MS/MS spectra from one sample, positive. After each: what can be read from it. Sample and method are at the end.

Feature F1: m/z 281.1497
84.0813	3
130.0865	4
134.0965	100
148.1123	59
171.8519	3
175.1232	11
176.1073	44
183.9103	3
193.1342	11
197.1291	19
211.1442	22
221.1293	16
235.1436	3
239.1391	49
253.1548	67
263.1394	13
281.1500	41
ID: C14H21N2O4+; most likely C14H20N2O4 as [M+H]+. No structure assigned. Confidence 0.72. RT 10.4 min. Energy setting: 30.
Structure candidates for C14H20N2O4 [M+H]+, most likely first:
- CC(=O)NC(CCCCn1c(C)ccc1C=O)C(=O)O (in silico), p=0.14
- CC(=O)NC1C=CC(CCC(NC(C)=O)C(=O)O)C=C1, p=0.09
- CC(=O)NC(CCCCn1cccc1C(C)=O)C(=O)O (in silico), p=0.04
- something else, p=0.73
Peaks:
- 281.1500: precursor
- 263.1394: C14H19N2O3+ (H2O lost)
- 253.1548: C13H21N2O3+ (CO lost)
- 239.1391: C12H19N2O3+ (C2H2O lost)
- 221.1293: C12H17N2O2+ (C2H4O2 lost)
- 211.1442: C11H19N2O2+ (C3H2O2 lost)
- 197.1291: C10H17N2O2+ (C4H4O2 lost)
- 193.1342: C11H17N2O+ (C3H4O3 lost)
- 176.1073: C11H14NO+
- 175.1232: C11H15N2+
- 148.1123: C10H14N+
- 134.0965: C9H12N+
- 130.0865: C6H12NO2+

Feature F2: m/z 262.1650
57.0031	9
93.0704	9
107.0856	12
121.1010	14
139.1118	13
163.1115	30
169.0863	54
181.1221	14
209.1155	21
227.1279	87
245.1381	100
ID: Composition C12H24NO5+; not identified further. Confidence 1.00. RT 10.5 min. Energy setting: 30.
Peaks:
- 245.1381: C12H21O5+ (NH3 lost)
- 227.1279: C12H19O4+ (H2O + NH3 lost)
- 181.1221: C11H17O2+ (CH7NO3 lost)
- 169.0863: C9H13O3+ (C3H11NO2 lost)
- 163.1115: C11H15O+ (CH9NO4 lost)
- 139.1118: C9H15O+
- 121.1010: C9H13+
- 107.0856: C8H11+
- 93.0704: C7H9+

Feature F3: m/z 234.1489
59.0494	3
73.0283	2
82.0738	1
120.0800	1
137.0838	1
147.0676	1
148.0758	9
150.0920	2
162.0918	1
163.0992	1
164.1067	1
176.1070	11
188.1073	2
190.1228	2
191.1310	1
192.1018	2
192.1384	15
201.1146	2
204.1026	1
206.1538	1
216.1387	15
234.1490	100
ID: Composition C14H20NO2+; not identified further. Confidence 0.97. RT 10.3 min. Energy setting: 30.
Peaks:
- 234.1490: precursor
- 216.1387: C14H18NO+ (H2O lost)
- 206.1538: C13H20NO+ (CO lost)
- 204.1026: C12H14NO2+ (C2H6 lost)
- 201.1146: C13H15NO+•
- 192.1384: C12H18NO+ (C2H2O lost)
- 192.1018: C11H14NO2+ (C3H6 lost)
- 190.1228: C12H16NO+ (C2H4O lost)
- 188.1073: C12H14NO+ (C2H6O lost)
- 176.1070: C11H14NO+ (C3H6O lost)
- 164.1067: C10H14NO+ (C4H6O lost)
- 162.0918: C10H12NO+ (C4H8O lost)
- 150.0920: C9H12NO+ (C5H8O lost)
- 148.0758: C9H10NO+ (C5H10O lost)
- 120.0800: C8H10N+
- 73.0283: C3H5O2+
- 59.0494: C3H7O+

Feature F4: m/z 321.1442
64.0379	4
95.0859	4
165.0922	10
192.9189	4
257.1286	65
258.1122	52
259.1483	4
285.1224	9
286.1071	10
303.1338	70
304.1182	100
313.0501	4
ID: Composition C16H21N2O5+; not identified further. Confidence 1.00. RT 10.4 min. Energy setting: 30.
Peaks:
- 304.1182: C16H18NO5+ (NH3 lost)
- 303.1338: C16H19N2O4+ (H2O lost)
- 286.1071: C16H16NO4+ (H2O + NH3 lost)
- 258.1122: C15H16NO3+ (CH5NO2 lost)
- 257.1286: C15H17N2O2+ (CH2O2 + H2O lost)

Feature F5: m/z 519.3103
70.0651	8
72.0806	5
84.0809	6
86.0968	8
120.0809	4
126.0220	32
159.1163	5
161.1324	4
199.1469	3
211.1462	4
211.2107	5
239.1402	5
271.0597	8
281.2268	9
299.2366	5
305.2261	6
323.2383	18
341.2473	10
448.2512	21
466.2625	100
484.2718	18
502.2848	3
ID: C25H47N2O7S+; most likely C25H43NO7S as [M+NH4]+. No structure assigned. Confidence 0.94. RT 10.4 min. Energy setting: 30.
Structure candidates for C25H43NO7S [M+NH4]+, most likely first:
- CC(CC(=O)NCCS(=O)(=O)O)C1CCC2C3C(O)C(O)C4CC(O)CCC4(C)C3CCC12C (in silico), p=0.15
- CC(CC(=O)NCCS(=O)(=O)O)C1CCC2C3C(O)CC4CC(O)CCC4(C)C3CC(O)C12C, p=0.05
- something else, p=0.80
Peaks:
- 484.2718: C25H42NO6S+ (H2O + NH3 lost)
- 466.2625: C25H40NO5S+ (2 H2O + NH3 lost)
- 448.2512: C25H38NO4S+ (H9NO3 lost)
- 341.2473: C23H33O2+
- 323.2383: C23H31O+
- 281.2268: C21H29+
- 159.1163: C12H15+
- 126.0220: C2H8NO3S+
- 86.0968: C5H12N+
- 84.0809: C5H10N+
- 72.0806: C4H10N+
- 70.0651: C4H8N+

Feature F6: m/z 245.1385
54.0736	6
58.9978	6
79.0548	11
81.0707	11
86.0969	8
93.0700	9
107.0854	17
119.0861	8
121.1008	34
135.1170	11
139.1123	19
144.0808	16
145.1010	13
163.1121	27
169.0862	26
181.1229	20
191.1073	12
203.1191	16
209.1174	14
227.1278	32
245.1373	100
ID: Formula only (level 4): ion C12H21O5+; adduct uncertain. Possibly an in-source product of F2. RT 10.4 min. Energy setting: 30.
Peaks:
- 245.1373: precursor
- 227.1278: C12H19O4+ (H2O lost)
- 209.1174: C12H17O3+ (2 H2O lost)
- 191.1073: C12H15O2+ (3 H2O lost)
- 181.1229: C11H17O2+ (CH2O2 + H2O lost)
- 169.0862: C9H13O3+ (C3H8O2 lost)
- 163.1121: C11H15O+ (CH6O4 lost)
- 145.1010: C11H13+
- 139.1123: C9H15O+
- 135.1170: C10H15+
- 121.1008: C9H13+
- 119.0861: C9H11+
- 107.0854: C8H11+
- 93.0700: C7H9+
- 81.0707: C6H9+
- 79.0548: C6H7+

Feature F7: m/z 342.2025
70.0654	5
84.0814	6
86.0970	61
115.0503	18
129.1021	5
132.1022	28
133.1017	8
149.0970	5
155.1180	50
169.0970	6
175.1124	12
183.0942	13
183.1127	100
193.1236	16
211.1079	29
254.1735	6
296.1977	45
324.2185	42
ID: Composition C16H28N3O5+; not identified further. Likely class: Carboxylic acids and derivatives. Confidence 0.99. RT 10.4 min. Energy setting: 30.
Peaks:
- 296.1977: C15H26N3O3+ (CH2O2 lost)
- 211.1079: C10H15N2O3+
- 183.1127: C9H15N2O2+
- 175.1124: C12H15O+
- 169.0970: C8H13N2O2+
- 155.1180: C8H15N2O+
- 149.0970: C10H13O+
- 133.1017: C10H13+
- 132.1022: C6H14NO2+
- 129.1021: C6H13N2O+
- 115.0503: C4H7N2O2+
- 86.0970: C5H12N+
- 84.0814: C5H10N+
- 70.0654: C4H8N+

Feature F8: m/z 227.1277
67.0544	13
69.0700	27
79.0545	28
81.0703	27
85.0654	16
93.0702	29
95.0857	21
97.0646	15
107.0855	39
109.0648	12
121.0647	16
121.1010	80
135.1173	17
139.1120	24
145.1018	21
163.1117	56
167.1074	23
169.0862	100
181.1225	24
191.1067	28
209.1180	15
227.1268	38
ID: Composition C12H19O4+; not identified further. Confidence 1.00. Co-elutes with F2, which gives this ion as a fragment: possibly formed in the source. RT 10.4 min. Energy setting: 30.
Peaks:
- 227.1268: precursor
- 209.1180: C12H17O3+ (H2O lost)
- 191.1067: C12H15O2+ (2 H2O lost)
- 181.1225: C11H17O2+ (CH2O2 lost)
- 169.0862: C9H13O3+ (C3H6O lost)
- 167.1074: C10H15O2+ (C2H4O2 lost)
- 163.1117: C11H15O+ (CH2O2 + H2O lost)
- 145.1018: C11H13+ (CH6O4 lost)
- 139.1120: C9H15O+ (C3H4O3 lost)
- 135.1173: C10H15+ (C2H4O4 lost)
- 121.1010: C9H13+
- 121.0647: C8H9O+
- 109.0648: C7H9O+
- 107.0855: C8H11+
- 97.0646: C6H9O+
- 95.0857: C7H11+
- 93.0702: C7H9+
- 85.0654: C5H9O+
- 81.0703: C6H9+
- 79.0545: C6H7+
- 69.0700: C5H9+
- 67.0544: C5H7+

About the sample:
MS platform: Thermo Q Exactive Orbitrap
Sample: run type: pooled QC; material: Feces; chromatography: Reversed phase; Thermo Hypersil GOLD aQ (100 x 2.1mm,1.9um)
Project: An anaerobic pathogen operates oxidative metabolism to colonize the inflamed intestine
